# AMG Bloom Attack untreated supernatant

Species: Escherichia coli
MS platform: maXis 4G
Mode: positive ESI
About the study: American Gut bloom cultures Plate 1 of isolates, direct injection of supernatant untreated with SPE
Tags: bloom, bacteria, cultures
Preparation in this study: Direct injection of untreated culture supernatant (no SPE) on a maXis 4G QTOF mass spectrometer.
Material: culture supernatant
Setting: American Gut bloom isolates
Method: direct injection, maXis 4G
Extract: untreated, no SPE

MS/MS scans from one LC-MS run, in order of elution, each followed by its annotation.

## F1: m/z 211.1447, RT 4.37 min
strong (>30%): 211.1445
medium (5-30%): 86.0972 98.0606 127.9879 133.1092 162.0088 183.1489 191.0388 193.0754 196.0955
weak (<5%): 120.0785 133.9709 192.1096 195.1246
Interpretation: C11H19N2O2+; most likely C11H18N2O2 as [M+H]+. No structure assigned. Class: Carboxylic acids and derivatives. Estimated probability 0.92.
Fragment ions: 86.0972 C5H12N+ (C6H7NO2 lost) | 98.0606 C5H8NO+ (C6H11NO lost) | 183.1489 C10H19N2O+ (CO lost) | 195.1246 C11H17NO2+• | 211.1445 C11H19N2O2+ precursor
Chance of each structure for C11H18N2O2 [M+H]+: Cyclo(proline-leucine), CC(C)CC1NC(=O)C2CCCN2C1=O 0.16 | CCCCC1NC(=O)C2CCCN2C1=O 0.05 | none of these 0.79

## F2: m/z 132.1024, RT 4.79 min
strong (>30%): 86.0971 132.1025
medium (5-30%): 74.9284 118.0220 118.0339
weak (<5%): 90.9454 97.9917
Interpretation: C6H14NO2+; most likely C6H13NO2 as [M+H]+. No structure assigned. Estimated probability 0.99.
Fragment ions: 86.0971 C5H12N+ (CH2O2 lost) | 132.1025 C6H14NO2+ precursor
Chance of each structure for C6H13NO2 [M+H]+: Isoleucine, CCC(C)C(N)C(=O)O 0.20 | Leucine, CC(C)CC(N)C(=O)O 0.05 | none of these 0.75

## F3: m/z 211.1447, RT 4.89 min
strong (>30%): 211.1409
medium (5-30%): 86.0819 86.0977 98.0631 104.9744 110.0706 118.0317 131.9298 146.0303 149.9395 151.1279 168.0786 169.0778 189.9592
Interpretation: No confident match or formula.

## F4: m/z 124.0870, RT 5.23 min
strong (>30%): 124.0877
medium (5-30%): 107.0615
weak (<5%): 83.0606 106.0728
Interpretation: Composition C6H10N3+; not identified further. Estimated probability 1.00.
Fragment ions: 83.0606 C4H7N2+ (C2H3N lost) | 107.0615 C6H7N2+ (NH3 lost) | 124.0877 C6H10N3+ precursor

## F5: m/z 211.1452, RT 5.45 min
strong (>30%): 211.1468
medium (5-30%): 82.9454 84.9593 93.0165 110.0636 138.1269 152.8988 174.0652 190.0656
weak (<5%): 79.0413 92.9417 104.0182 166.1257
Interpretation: No annotation.

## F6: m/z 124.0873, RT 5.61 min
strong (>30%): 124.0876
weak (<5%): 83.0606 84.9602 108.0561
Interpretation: Composition C6H10N3+; not identified further. Estimated probability 1.00.
Fragment ions: 83.0606 C4H7N2+ (C2H3N lost) | 108.0561 C5H6N3+ (CH4 lost) | 124.0876 C6H10N3+ precursor

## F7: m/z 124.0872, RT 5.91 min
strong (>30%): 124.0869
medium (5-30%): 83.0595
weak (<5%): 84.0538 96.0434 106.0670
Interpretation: Composition C6H10N3+; not identified further. Estimated probability 1.00.
Fragment ions: 83.0595 C4H7N2+ (C2H3N lost) | 124.0869 C6H10N3+ precursor

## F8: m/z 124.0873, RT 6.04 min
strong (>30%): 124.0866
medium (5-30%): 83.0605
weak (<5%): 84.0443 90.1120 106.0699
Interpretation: Composition C6H10N3+; not identified further. Estimated probability 0.99.
Fragment ions: 83.0605 C4H7N2+ (C2H3N lost) | 124.0866 C6H10N3+ precursor
